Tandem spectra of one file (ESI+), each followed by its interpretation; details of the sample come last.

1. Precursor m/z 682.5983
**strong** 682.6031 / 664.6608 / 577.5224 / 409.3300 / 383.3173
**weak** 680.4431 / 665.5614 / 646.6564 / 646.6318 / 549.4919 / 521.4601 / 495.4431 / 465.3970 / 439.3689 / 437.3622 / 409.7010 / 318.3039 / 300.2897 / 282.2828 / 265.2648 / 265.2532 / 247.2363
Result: Lipid: TG 38:1 (C41H76O6, [M+NH4]+). Retention 8.8 min.
Peaks: 300.2897 = C18H38NO2+; 383.3173 = C23H43O4+; 409.3300 = C25H45O4+; 437.3622 = C27H49O4+; 465.3970 = C29H53O4+; 521.4601 = C33H61O4+ (loss of C8H19NO2); 577.5224 = C37H69O4+ (loss of C4H11NO2); 682.6031 = C41H80NO6+ precursor

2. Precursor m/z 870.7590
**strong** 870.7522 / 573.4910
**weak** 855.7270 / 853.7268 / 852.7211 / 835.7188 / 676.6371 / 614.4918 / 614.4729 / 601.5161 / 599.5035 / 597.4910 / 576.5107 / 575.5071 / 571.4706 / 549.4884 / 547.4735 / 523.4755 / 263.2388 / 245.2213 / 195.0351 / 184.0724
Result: triacylglycerol; TG 52:5; C55H96O6; [M+NH4]+. Retention 8.9 min.
Peaks: 549.4884 = C35H65O4+; 571.4706 = C37H63O4+; 573.4910 = C37H65O4+; 575.5071 = C37H67O4+; 597.4910 = C39H65O4+; 599.5035 = C39H67O4+; 853.7268 = C55H97O6+ (loss of NH3); 870.7522 = C55H100NO6+ precursor

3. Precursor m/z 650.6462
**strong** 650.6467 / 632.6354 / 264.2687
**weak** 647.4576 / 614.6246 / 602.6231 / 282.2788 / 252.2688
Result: Lipid: Cer 18:1;O2/24:0 (C42H83NO3, [M+H]+). Retention 9.0 min.
Peaks: 252.2688 = C17H34N+; 264.2687 = C18H34N+; 282.2788 = C18H36NO+; 614.6246 = C42H80NO+ (loss of 2 H2O); 632.6354 = C42H82NO2+ (loss of H2O); 650.6467 = C42H84NO3+ precursor

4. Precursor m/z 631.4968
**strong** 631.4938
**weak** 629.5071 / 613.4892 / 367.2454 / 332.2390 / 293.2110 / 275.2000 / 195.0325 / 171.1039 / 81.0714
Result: Not annotated. Retention 9.0 min.

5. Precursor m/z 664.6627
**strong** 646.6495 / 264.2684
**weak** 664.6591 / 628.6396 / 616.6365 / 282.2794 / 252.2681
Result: Head-group and chain ions give ceramide: Cer 18:1;O2/25:0, C43H85NO3, [M+H]+. Retention 9.0 min.
Peaks: 264.2684 = C18H34N+; 282.2794 = C18H36NO+; 628.6396 = C43H82NO+ (loss of 2 H2O); 646.6495 = C43H84NO2+ (loss of H2O); 664.6591 = C43H86NO3+ precursor

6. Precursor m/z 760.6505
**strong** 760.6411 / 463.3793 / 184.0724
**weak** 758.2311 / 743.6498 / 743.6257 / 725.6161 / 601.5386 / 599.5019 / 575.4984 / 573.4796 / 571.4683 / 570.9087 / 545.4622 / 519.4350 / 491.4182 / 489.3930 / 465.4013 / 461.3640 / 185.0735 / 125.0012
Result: Level 3: TG 44:4 | C47H82O6 | [M+NH4]+. Retention 9.1 min.
Peaks: 461.3640 = C29H49O4+; 463.3793 = C29H51O4+; 489.3930 = C31H53O4+; 573.4796 = C36H63NO4+•; 599.5019 = C39H67O4+ (loss of C8H19NO2); 743.6257 = C47H83O6+ (loss of NH3); 760.6411 = C47H86NO6+ precursor

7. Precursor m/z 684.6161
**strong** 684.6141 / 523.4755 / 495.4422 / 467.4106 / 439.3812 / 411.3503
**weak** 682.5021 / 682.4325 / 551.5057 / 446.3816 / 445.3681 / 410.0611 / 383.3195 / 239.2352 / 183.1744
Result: [M+NH4]+ of TG 38:0, C41H78O6 (rule-based lipid annotation). Retention 9.1 min.
Peaks: 411.3503 = C25H47O4+; 439.3812 = C27H51O4+; 467.4106 = C29H55O4+; 495.4422 = C31H59O4+ (loss of C10H23NO2); 523.4755 = C33H63O4+ (loss of C8H19NO2); 551.5057 = C35H67O4+ (loss of C6H15NO2); 684.6141 = C41H82NO6+ precursor

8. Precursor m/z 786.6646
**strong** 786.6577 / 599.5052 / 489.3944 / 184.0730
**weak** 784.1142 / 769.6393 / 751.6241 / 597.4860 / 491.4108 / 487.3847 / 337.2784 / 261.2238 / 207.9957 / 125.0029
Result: Lipid: TG 46:5 (C49H84O6, [M+NH4]+). Retention 9.2 min.
Peaks: 261.2238 = C18H29O+; 489.3944 = C31H53O4+; 491.4108 = C31H55O4+; 597.4860 = C39H65O4+ (loss of C10H23NO2); 599.5052 = C39H67O4+ (loss of C10H21NO2); 751.6241 = C49H83O5+ (loss of H2O + NH3); 769.6393 = C49H85O6+ (loss of NH3); 786.6577 = C49H88NO6+ precursor

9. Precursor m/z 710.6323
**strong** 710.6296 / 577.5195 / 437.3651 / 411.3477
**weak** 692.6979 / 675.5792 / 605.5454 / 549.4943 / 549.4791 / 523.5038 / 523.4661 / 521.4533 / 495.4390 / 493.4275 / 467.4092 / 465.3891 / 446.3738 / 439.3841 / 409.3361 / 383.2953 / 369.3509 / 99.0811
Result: triacylglycerol; TG 40:1; C43H80O6; [M+NH4]+. Retention 9.2 min.
Peaks: 99.0811 = C6H11O+; 369.3509 = C27H45+; 411.3477 = C25H47O4+; 437.3651 = C27H49O4+; 467.4092 = C29H55O4+; 493.4275 = C31H57O4+; 495.4390 = C31H59O4+; 577.5195 = C37H69O4+ (loss of C6H15NO2); 710.6296 = C43H84NO6+ precursor

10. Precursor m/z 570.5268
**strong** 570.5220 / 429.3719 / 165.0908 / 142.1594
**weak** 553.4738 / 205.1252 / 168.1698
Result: The ion is C38H68NO2+. (p = 0.94). Retention 9.2 min.
Peaks: 142.1594 = C9H20N+; 165.0908 = C10H13O2+; 429.3719 = C29H49O2+ (loss of C9H19N); 570.5220 = C38H68NO2+ precursor

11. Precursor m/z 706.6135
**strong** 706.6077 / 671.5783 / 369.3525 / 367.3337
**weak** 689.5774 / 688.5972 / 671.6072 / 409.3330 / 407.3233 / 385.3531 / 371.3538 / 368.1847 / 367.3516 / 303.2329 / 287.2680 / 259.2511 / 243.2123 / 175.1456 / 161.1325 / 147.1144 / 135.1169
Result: Lipid CE 20:4;O (C47H76O3, [M+NH4]+); chains and positions are not fixed. (p = 0.96). Retention 9.2 min.
Peaks: 369.3525 = C27H45+; 371.3538 = C23H47O3+; 671.5783 = C47H75O2+ (loss of H2O + NH3); 706.6077 = C47H80NO3+ precursor

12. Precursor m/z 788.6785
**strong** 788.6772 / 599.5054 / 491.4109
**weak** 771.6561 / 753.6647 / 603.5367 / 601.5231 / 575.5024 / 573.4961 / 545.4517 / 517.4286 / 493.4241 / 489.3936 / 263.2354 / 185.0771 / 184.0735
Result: triacylglycerol; TG 46:4; C49H86O6; [M+NH4]+. Retention 9.3 min.
Peaks: 489.3936 = C31H53O4+; 491.4109 = C31H55O4+; 517.4286 = C33H57O4+; 599.5054 = C39H67O4+ (loss of C10H23NO2); 601.5231 = C39H69O4+ (loss of C10H21NO2); 603.5367 = C39H71O4+ (loss of C10H19NO2); 771.6561 = C49H87O6+ (loss of NH3); 788.6772 = C49H90NO6+ precursor

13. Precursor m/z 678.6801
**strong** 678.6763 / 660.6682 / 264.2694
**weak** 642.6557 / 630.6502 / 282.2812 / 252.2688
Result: Lipid: Cer 18:1;O2/26:0 (C44H87NO3, [M+H]+). Retention 9.3 min.
Peaks: 252.2688 = C17H34N+; 264.2694 = C18H34N+; 282.2812 = C18H36NO+; 642.6557 = C44H84NO+ (loss of 2 H2O); 660.6682 = C44H86NO2+ (loss of H2O); 678.6763 = C44H88NO3+ precursor

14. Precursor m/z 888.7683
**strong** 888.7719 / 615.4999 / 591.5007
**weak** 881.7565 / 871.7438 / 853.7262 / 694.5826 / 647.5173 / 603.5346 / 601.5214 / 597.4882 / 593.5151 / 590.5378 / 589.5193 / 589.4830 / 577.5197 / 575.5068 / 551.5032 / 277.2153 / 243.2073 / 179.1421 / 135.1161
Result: Likely formula C55H98O7 ([M+NH4]+, ion C55H102NO7+). Class: Glycerolipids. (p = 0.97). Retention 9.4 min.
Peaks: 277.2153 = C18H29O2+; 551.5032 = C35H67O4+; 575.5068 = C37H67O4+; 577.5197 = C37H69O4+; 589.4830 = C37H65O5+; 589.5193 = C38H69O4+; 591.5007 = C37H67O5+; 593.5151 = C37H69O5+; 601.5214 = C39H69O4+; 603.5346 = C39H71O4+; 615.4999 = C39H67O5+; 853.7262 = C55H97O6+ (loss of H2O + NH3); 871.7438 = C55H99O7+ (loss of NH3); 888.7719 = C55H102NO7+ precursor

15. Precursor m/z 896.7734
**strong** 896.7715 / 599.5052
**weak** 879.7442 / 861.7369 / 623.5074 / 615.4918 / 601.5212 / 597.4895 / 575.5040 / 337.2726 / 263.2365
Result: [M+NH4]+ of TG 54:6, C57H98O6 (rule-based lipid annotation). Retention 9.4 min.
Peaks: 575.5040 = C37H67O4+; 597.4895 = C39H65O4+; 599.5052 = C39H67O4+; 601.5212 = C39H69O4+; 879.7442 = C57H99O6+ (loss of NH3); 896.7715 = C57H102NO6+ precursor

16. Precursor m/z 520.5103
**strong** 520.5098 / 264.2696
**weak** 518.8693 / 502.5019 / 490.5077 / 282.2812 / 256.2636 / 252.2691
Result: Fragments are those of a ceramide. Mass fits Cer 18:1;O2/16:0, C34H67NO3, as [M+H-H2O]+. Retention 9.5 min.
Peaks: 252.2691 = C17H34N+; 264.2696 = C18H34N+; 282.2812 = C18H36NO+; 502.5019 = C34H64NO+ (loss of H2O); 520.5098 = C34H66NO2+ precursor

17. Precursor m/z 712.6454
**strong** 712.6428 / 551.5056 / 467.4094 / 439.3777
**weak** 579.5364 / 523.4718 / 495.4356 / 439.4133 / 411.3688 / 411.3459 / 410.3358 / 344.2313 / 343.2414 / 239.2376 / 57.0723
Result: Level 3: TG 40:0 | C43H82O6 | [M+NH4]+. Retention 9.5 min.
Peaks: 239.2376 = C16H31O+; 411.3459 = C25H47O4+; 439.3777 = C27H51O4+; 467.4094 = C29H55O4+; 523.4718 = C33H63O4+ (loss of C10H23NO2); 551.5056 = C35H67O4+ (loss of C8H19NO2); 579.5364 = C37H71O4+ (loss of C6H15NO2); 712.6428 = C43H86NO6+ precursor

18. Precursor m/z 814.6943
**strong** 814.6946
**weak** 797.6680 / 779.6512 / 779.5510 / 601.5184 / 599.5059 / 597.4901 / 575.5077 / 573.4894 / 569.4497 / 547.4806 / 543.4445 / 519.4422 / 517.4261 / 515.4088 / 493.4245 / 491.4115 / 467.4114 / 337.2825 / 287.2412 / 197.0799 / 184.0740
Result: triacylglycerol; TG 48:5; C51H88O6; [M+NH4]+. Retention 9.5 min.
Peaks: 467.4114 = C29H55O4+; 491.4115 = C31H55O4+; 493.4245 = C31H57O4+; 515.4088 = C33H55O4+; 517.4261 = C33H57O4+; 519.4422 = C33H59O4+; 543.4445 = C35H59O4+; 573.4894 = C37H65O4+; 575.5077 = C37H67O4+; 597.4901 = C39H65O4+; 599.5059 = C39H67O4+; 601.5184 = C39H69O4+; 779.6512 = C51H87O5+ (loss of H2O + NH3); 797.6680 = C51H89O6+ (loss of NH3); 814.6946 = C51H92NO6+ precursor

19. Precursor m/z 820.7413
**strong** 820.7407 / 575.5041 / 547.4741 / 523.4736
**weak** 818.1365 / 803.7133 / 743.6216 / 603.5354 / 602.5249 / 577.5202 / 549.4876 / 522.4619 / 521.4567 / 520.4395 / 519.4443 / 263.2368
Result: Level 3: TG 48:2 | C51H94O6 | [M+NH4]+. Retention 9.5 min.
Peaks: 263.2368 = C18H31O+; 519.4443 = C33H59O4+; 521.4567 = C33H61O4+; 523.4736 = C33H63O4+; 547.4741 = C35H63O4+; 549.4876 = C35H65O4+; 575.5041 = C37H67O4+; 577.5202 = C37H69O4+; 603.5354 = C39H71O4+; 803.7133 = C51H95O6+ (loss of NH3); 820.7407 = C51H98NO6+ precursor

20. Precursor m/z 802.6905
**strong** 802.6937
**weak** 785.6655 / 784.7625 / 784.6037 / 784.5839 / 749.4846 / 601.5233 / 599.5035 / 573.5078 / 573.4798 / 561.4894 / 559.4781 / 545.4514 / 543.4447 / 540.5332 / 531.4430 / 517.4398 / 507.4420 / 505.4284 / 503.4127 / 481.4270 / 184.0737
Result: [M+NH4]+ of TG 47:4, C50H88O6 (rule-based lipid annotation). Retention 9.6 min.
Peaks: 481.4270 = C30H57O4+; 503.4127 = C32H55O4+; 505.4284 = C32H57O4+; 507.4420 = C32H59O4+; 531.4430 = C34H59O4+; 540.5332 = C34H70NO3+; 543.4447 = C35H59O4+; 561.4894 = C36H65O4+; 573.4798 = C36H63NO4+•; 573.5078 = C34H69O6+; 599.5035 = C39H67O4+; 601.5233 = C39H69O4+; 785.6655 = C50H89O6+ (loss of NH3); 802.6937 = C50H92NO6+ precursor

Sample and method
Study organism: Homo sapiens/Rattus norvegicus
Method: QTOF positive mode
Title: Metabolomics Workbench ST000661 - GNPS - CHOICE clinical weight loss study
MassIVE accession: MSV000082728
